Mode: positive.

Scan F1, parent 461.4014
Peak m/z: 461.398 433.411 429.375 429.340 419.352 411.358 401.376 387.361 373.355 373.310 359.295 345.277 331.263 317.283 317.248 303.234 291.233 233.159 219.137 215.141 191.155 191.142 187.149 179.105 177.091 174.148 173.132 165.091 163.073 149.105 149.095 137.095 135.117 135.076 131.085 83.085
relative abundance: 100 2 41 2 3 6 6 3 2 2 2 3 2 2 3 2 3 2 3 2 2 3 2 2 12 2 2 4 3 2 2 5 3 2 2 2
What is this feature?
Ion C30H53O3+, likely [M+H]+ of C30H52O3; structure open. Retention 311 s.
Ranked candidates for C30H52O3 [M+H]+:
- COC12OC(C)(CCCC(C)CCCC(C)CCCC(C)C)CCC1=C(C)C(=O)C(C)=C2C 23%
- COCc1c(C)c(C)c(O)c2c1OC(C)(CCCC(C)CCCC(C)CCCC(C)C)CC2 11%
- COCc1c(C)c2c(c(C)c1O)CCC(C)(CCCC(C)CCCC(C)CCCC(C)C)O2 6%
- COC1Cc2c(C)c(O)c(C)c(C)c2OC1(C)CCCC(C)CCCC(C)CCCC(C)C 6%
- COC(C)(CCCC(C)CCCC(C)CCCC(C)C)CCC1=C(C)C(=O)C(C)=C(C)C1=O 6%
- none of these 48%

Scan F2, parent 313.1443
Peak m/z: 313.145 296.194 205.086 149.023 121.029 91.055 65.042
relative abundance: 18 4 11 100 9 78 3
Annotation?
[M+H]+ of C19H20O4: Benzyl butyl phthalate, CCCCOC(=O)c1ccccc1C(=O)OCc1ccccc1, or an isomer much like it. Retention 313 s.
Ranked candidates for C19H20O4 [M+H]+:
- Benzyl butyl phthalate, CCCCOC(=O)c1ccccc1C(=O)OCc1ccccc1 42%
- none of these 58%

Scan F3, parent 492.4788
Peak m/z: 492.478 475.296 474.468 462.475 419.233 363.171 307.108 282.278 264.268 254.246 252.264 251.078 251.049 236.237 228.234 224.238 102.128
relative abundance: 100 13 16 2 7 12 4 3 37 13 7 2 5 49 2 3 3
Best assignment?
Composition C32H62NO2+; not identified further. Likely class: Sphingolipids. Retention 313 s.

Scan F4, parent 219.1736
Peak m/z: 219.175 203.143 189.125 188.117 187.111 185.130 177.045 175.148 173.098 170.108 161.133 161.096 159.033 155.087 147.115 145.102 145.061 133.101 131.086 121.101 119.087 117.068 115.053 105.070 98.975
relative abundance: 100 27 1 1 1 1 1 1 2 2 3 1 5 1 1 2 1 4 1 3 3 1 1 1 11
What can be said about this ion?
Composition C15H23O+; not identified further. Retention 318 s.
Ranked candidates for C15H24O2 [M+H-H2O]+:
- 3,5-Di-tert-butyl-4-hydroxybenzyl alcohol, CC(C)(C)c1cc(CO)cc(C(C)(C)C)c1O 30%
- none of these 70%

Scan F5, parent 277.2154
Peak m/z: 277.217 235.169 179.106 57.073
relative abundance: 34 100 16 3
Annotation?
Ion C18H29O2+, likely [M+H]+ of C18H28O2; structure open. Retention 318 s.

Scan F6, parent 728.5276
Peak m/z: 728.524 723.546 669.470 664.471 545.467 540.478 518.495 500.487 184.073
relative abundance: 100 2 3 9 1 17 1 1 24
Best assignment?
phosphatidylcholine; PC 32:3; C40H74NO8P; [M+H]+. Retention 319 s.

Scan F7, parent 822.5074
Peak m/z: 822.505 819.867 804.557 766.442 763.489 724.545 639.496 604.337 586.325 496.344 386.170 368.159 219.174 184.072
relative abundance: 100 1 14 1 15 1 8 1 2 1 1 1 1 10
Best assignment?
Level 3: PC 40:12 | C48H72NO8P | [M+H]+. Retention 322 s.

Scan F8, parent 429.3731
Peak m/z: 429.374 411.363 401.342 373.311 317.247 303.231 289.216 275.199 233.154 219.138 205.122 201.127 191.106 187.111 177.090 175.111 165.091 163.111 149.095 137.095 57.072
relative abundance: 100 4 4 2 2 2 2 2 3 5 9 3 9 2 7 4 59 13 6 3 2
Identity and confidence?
Composition C29H49O2+; not identified further. Retention 328 s.
Ranked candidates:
- Cc1c(C)c2c(c(C)c1O)C=CC(C)(CCCC(C)CCCC(C)CCCC(C)C)O2 as [M+H]+ 12%
- Tocopherylquinone, CC1=C(C)C(=O)C(CCC(C)(O)CCCC(C)CCCC(C)CCCC(C)C)=C(C)C1=O as [M+H-H2O]+ 9%
- Cc1c(C)c2c(c(C)c1O)CCC(C)(CCCC(C)CCCC(C)CCCC(C)(C)O)O2 as [M+H-H2O]+ 4%
- 13-hydroxy-alpha-tocopherol, Cc1c(C)c2c(c(C)c1O)CCC(C)(CCCC(C)CCCC(C)CCCC(C)CO)O2 as [M+H-H2O]+ 3%
- none of these 72%

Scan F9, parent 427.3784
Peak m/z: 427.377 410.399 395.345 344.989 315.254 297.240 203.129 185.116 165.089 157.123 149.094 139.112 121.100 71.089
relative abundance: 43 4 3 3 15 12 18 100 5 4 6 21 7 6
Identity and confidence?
Ion C26H51O4+, likely [M+H]+ of C26H50O4; structure open. Retention 333 s.
Ranked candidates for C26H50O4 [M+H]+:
- Dioctyl sebacate, CCCCCCCCOC(=O)CCCCCCCCC(=O)OCCCCCCCC 30%
- bis (2ethylhexyl) sebacate, CCCCC(CC)COC(=O)CCCCCCCCC(=O)OCC(CC)CCCC 14%
- bis(6-methylheptyl) decanedioate, CC(C)CCCCCOC(=O)CCCCCCCCC(=O)OCCCCCC(C)C 4%
- none of these 52%

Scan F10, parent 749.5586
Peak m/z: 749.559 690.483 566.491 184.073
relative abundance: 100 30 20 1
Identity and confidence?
Ion C41H79N2NaO6P+, likely [M+Na]+ of C41H79N2O6P; structure open. Likely class: Sphingolipids. Retention 335 s.

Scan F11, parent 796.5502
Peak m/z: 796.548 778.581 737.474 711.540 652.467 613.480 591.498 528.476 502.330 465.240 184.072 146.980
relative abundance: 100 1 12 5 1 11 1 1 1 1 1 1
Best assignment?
[M+Na]+ of PC 34:2;O, C42H80NO9P. Retention 337 s.

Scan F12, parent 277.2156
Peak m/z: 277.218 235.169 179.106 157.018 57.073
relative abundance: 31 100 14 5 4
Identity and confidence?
Ion C18H29O2+, likely [M+H]+ of C18H28O2; structure open. Retention 338 s.

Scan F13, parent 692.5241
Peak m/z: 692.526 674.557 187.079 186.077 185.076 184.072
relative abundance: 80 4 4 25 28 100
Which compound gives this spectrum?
phosphatidylcholine; PC 29:0; C37H74NO8P; [M+H]+. Retention 339 s.

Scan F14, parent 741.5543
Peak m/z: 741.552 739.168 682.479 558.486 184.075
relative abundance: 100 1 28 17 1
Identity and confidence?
Ion C39H79N2NaO7P+, likely [M+Na]+ of C39H79N2O7P; structure open. Retention 342 s.

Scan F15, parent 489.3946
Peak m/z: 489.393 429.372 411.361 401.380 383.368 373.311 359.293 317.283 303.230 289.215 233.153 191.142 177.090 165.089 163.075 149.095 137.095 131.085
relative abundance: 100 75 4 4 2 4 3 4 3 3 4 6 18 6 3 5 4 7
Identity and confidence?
Composition C31H53O4+; not identified further. Retention 344 s.

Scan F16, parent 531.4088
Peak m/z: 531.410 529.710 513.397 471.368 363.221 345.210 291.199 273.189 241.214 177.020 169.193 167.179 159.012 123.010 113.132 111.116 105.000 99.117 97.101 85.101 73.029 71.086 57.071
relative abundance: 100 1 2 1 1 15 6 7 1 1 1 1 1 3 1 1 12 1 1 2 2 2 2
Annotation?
Ion C30H59O5S+, likely [M+H]+ of C30H58O5S; structure open. Likely class: Carboxylic acids and derivatives. Retention 344 s.
Ranked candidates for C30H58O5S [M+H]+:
- CCCCCCCCCCCCOC(=O)CCSCCC(=O)OCCCCCCCCCCCCO (in silico) 14%
- Didodecyl 3,3'-sulphinylbispropionate, CCCCCCCCCCCCOC(=O)CC[S+]([O-])CCC(=O)OCCCCCCCCCCCC 13%
- CCCCCCCCCCCCOC(=O)CCSCCC(=O)OCCCCCCC(O)CCCCC 8%
- none of these 65%

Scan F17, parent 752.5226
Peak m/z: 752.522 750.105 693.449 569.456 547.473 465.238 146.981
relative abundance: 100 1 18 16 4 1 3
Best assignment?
Ion C40H76NNaO8P+, likely [M+Na]+ of C40H76NO8P; structure open. Retention 347 s.

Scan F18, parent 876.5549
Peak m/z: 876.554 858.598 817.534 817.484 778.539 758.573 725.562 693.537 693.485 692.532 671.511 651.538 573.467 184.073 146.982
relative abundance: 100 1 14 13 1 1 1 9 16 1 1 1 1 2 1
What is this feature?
Ion C50H80NNaO8P+, likely [M+Na]+ of C50H80NO8P; structure open. Retention 351 s.

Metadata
Study design: Pregnant sheep were exposed to three doses of bisphenol A (BPA) during gestation, and plasma lipid profiles were compared with untreated controls. The aim is to test whether gestational BPA exposure alters circulating free fatty acids and causes dyslipidemia.
Run type: pooled QC
Study: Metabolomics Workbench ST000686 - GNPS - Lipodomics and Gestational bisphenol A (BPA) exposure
